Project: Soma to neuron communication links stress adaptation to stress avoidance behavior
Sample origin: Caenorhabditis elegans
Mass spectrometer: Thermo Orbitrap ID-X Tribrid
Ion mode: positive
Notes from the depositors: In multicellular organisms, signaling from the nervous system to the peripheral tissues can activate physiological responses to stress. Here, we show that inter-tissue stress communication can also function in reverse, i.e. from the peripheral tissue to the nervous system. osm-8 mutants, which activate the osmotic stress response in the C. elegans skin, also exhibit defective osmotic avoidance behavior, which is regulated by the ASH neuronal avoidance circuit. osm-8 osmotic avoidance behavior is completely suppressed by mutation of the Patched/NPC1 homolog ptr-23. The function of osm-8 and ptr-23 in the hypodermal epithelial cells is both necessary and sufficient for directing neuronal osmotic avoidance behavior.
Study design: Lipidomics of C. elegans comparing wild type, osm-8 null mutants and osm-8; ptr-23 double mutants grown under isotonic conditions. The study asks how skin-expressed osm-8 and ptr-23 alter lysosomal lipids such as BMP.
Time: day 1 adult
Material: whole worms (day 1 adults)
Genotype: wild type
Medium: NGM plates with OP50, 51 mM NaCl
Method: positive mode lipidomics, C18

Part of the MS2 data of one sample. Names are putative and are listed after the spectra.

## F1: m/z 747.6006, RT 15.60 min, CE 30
> 83.0856 39
> 95.0853 64 C7H11+
> 97.1014 43 C7H13+
> 109.1014 46 C8H13+
> 250.2526 521 C17H32N+
> 262.2549 44
> 362.3428 49
> 380.3513 155 C24H46NO2+
> 570.5619 35
> 588.5712 745 C39H74NO2+
> 589.5758 97
> 605.5554 56
> 606.5693 1000
> 607.5739 98
## F2: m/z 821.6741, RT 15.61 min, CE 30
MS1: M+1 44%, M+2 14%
> 86.0963 29
> 184.0734 1000 C5H15NO4P+
## F3: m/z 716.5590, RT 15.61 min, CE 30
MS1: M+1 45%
> 81.0698 70 C6H9+
> 83.0854 51 C6H11+
> 89.0596 49
> 95.0855 86 C7H11+
> 97.1011 84 C7H13+
> 109.1010 65 C8H13+
> 121.1013 56 C9H13+
> 135.1172 76 C10H15+
> 280.3008 58
> 325.2737 212 C20H37O3+
> 327.2898 211
> 339.2892 1000 C21H39O3+
> 340.2939 83
> 378.2757 151 C19H41NO4P+
## F4: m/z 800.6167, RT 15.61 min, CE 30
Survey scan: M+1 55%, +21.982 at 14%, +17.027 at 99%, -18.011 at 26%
> 86.0965 22
> 95.0856 35
> 111.1163 20
> 124.9995 23
> 170.0573 63 C4H13NO4P+
> 184.0732 1000 C5H15NO4P+
> 185.0769 54
> 186.0772 28
> 293.2862 21
> 631.5648 237 C41H75O4+
## F5: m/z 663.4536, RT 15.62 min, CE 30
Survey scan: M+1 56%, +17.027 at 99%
> 383.1401 48 C22H24O4P+
> 439.2043 287
> 495.2655 1000 C30H40O4P+
> 495.3586 32
> 496.2701 74
> 551.3286 615 C34H48O4P+
> 552.3367 26
> 607.3910 245 C38H56O4P+ loss of C4H8
> 663.4615 57
## F6: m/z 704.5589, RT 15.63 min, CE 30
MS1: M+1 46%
> 83.0853 27
> 85.1011 430 C6H13+
> 95.0852 29
> 97.1009 33
> 99.1167 54 C7H15+
> 113.1322 39
> 127.1479 27
> 251.2364 21
> 294.2789 92 C19H36NO+
> 563.5397 1000 C37H71O3+
> 564.5432 99
## F7: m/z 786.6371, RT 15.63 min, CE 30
> 86.0966 31
> 124.9999 23
> 184.0732 1000 C5H15NO4P+
> 644.5706 34
> 645.5732 123
## F8: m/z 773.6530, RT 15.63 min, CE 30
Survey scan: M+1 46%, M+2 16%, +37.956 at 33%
> 86.0961 27
> 170.0571 30
> 184.0731 1000 C5H15NO4P+
> 605.5502 142
## F9: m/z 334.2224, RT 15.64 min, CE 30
> 95.0856 368 C7H11+
> 97.0645 1000 C6H9O+
> 101.0595 510 C5H9O2+
> 111.0803 506 C7H11O+
> 113.0588 686 C6H9O2+
> 137.0965 369 C9H13O+
> 176.1362 425
> 239.1727 383
## F10: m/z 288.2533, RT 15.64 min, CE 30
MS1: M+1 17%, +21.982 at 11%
> 88.0756 627 C4H10NO+
> 106.0862 1000 C4H12NO2+
> 106.9154 192
> 225.9288 203
> 227.2013 251
> 288.2571 180
## F11: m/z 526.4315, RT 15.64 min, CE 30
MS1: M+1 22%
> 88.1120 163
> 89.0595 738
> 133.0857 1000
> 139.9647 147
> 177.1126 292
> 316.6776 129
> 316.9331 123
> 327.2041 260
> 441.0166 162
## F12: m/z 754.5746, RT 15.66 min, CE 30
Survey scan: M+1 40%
> 95.0856 294 C7H11+
> 121.1012 196 C9H13+
> 184.0746 310 C12H10NO+
> 236.2371 429 C16H30N+
> 258.1871 211
> 339.2885 1000 C21H39O3+
> 351.2904 615 C25H37N+•
> 613.5577 357
> 658.2591 244
> 699.7466 212
## F13: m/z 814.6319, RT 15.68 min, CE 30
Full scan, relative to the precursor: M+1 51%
> 86.0963 29
> 184.0734 1000 C5H15NO4P+
> 814.6317 21 C46H89NO8P+ precursor
## F14: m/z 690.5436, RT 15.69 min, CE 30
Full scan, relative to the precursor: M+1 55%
> 111.1166 62 C8H15+
> 122.1413 64
> 241.2737 72
> 294.3162 97
> 299.2579 1000 C18H35O3+
> 299.2969 123
> 392.2917 205 C20H43NO4P+
> 471.0689 58
> 510.6521 75
> 609.8984 72
## F15: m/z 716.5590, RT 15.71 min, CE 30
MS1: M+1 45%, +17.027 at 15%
> 81.0699 39
> 83.0855 59 C6H11+
> 95.0855 57 C7H11+
> 97.1011 44 C7H13+
> 109.1014 32
> 121.1013 38
> 123.1171 35
> 135.1169 43 C10H15+
> 149.1324 35
> 294.3149 63 C20H40N+
> 307.3001 33
> 325.2735 1000 C20H37O3+
> 326.2774 85
> 392.2923 181 C20H43NO4P+
## F16: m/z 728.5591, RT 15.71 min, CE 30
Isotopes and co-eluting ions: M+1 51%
> 81.0698 85 C6H9+
> 83.0855 47 C6H11+
> 95.0855 122 C7H11+
> 97.1014 62 C7H13+
> 107.0857 48 C8H11+
> 109.1010 78 C8H13+
> 121.1015 69 C9H13+
> 123.1163 71 C9H15+
> 135.1174 58 C10H15+
> 294.3166 82
> 307.2991 54 C21H39O+
> 325.2720 107
> 337.2737 1000 C21H37O3+
> 392.2921 218 C20H43NO4P+
## F17: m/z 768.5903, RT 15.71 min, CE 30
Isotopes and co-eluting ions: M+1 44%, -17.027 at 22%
> 81.0700 159 C6H9+
> 83.0855 467 C6H11+
> 85.1014 146 C6H13+
> 95.0848 141 C7H11+
> 97.1010 527 C7H13+
> 109.1009 151 C8H13+
> 111.1169 260 C8H15+
> 120.9657 166
> 164.0087 179
> 184.0740 117 C5H15NO4P+
> 187.0910 86
> 605.5528 148 C42H71NO+•
> 627.5701 1000 C42H75O3+
> 628.5665 205 C41H74NO3+
## F18: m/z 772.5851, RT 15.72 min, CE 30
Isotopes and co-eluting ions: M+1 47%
> 81.0698 57 C6H9+
> 83.0853 62 C6H11+
> 95.0854 94 C7H11+
> 97.1009 74 C7H13+
> 109.1009 63 C8H13+
> 111.1165 41 C8H15+
> 121.1009 36
> 123.1163 41 C9H15+
> 135.1167 35
> 184.0732 208 C5H15NO4P+
> 265.2525 51 C18H33O+
> 293.2835 73 C20H37O+
> 631.5656 1000 C41H75O4+
> 632.5673 123
## F19: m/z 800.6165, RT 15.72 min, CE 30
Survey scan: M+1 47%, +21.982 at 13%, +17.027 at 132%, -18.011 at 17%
> 86.0965 31
> 125.0001 20
> 184.0732 1000 C5H15NO4P+
> 185.0762 121
> 186.0781 30
> 631.5643 38
## F20: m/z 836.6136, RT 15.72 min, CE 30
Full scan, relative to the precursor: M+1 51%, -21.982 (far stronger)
> 113.9478 58
> 146.9816 1000 C2H5NaO4P+
> 184.0740 385
> 545.6530 71
> 553.0895 70
> 632.5735 332
> 653.5542 171
> 654.5504 678
> 777.5338 94
> 778.5418 483
> 820.6411 80

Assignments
F1 (747.6006): Likely formula C41H83N2O7P ([M+H]+, ion C41H84N2O7P+). Likely class: Organic phosphoric acids and derivatives.
F2 (821.6741): Composition C45H94N2O8P+; not identified further. Likely class: Glycerophospholipids.
F3 (716.5590): Likely formula C40H78NO7P ([M+H]+, ion C40H79NO7P+). Likely class: Glycerophospholipids.
F4 (800.6167): Composition C45H87NO8P+; not identified further. Likely class: Glycerophospholipids.
F5 (663.4536): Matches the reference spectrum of Tris(2,4-di-tert-butylphenyl)phosphate. Formula C42H63O4P, ion [M+H]+, structure c1(C(C)(C)C)cc(C(C)(C)C)ccc1OP(=O)(Oc1ccc(C(C)(C)C)cc1C(C)(C)C)Oc1ccc(C(C)(C)C)cc1C(C)(C)C. Belongs to Organic phosphoric acids and derivatives.
F6 (704.5589): Composition C39H79NO7P+; not identified further. Likely class: Glycerophospholipids.
F7 (786.6371): Likely formula C45H88NO7P ([M+H]+, ion C45H89NO7P+). Likely class: Glycerophospholipids.
F8 (773.6530): Lipid: SM 39:1;O2 (C44H89N2O6P, [M+H]+).
F9 (334.2224): Composition C16H32NO6+; not identified further.
F10 (288.2533): Lauryl diethanolamide, CCCCCCCCCCCC(=O)N(CCO)CCO or a close isomer (C16H33NO3, [M+H]+). Likely class: Fatty Acyls.
Ranked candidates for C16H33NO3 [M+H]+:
Lauryl diethanolamide, CCCCCCCCCCCC(=O)N(CCO)CCO 16%
something else 84%
F11 (526.4315): Likely formula C27H56O8 ([M+NH4]+, ion C27H60NO8+). Likely class: Organooxygen compounds.
Ranked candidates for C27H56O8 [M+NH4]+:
CCCCCCCCCCCCCOCCOCCOCCOCCOCCOCCOCCO 19%
CCCCCCCCCCCC(C)OCCOCCOCCOCCOCCOCCOCCO (in silico) 10%
something else 71%
F12 (754.5746): Composition C43H81NO7P+; not identified further. Likely class: Glycerophospholipids.
F13 (814.6319): Likely formula C46H88NO8P ([M+H]+, ion C46H89NO8P+). Likely class: Glycerophospholipids.
F14 (690.5436): Likely formula C38H76NO7P ([M+H]+, ion C38H77NO7P+). Likely class: Glycerophospholipids.
F15 (716.5590): Composition C40H79NO7P+; not identified further. Likely class: Glycerophospholipids.
F16 (728.5591): Composition C41H79NO7P+; not identified further. Likely class: Glycerophospholipids.
F17 (768.5903): Composition C44H83NO7P+; not identified further. Likely class: Glycerophospholipids.
F18 (772.5851): Composition C43H83NO8P+; not identified further. Likely class: Glycerophospholipids.
F19 (800.6165): Composition C45H87NO8P+; not identified further. Likely class: Glycerophospholipids.
F20 (836.6136): Lipid PC 38:2 (C46H88NO8P, [M+Na]+); chains and positions are not fixed. Another ion of the same compound would help confirm this.
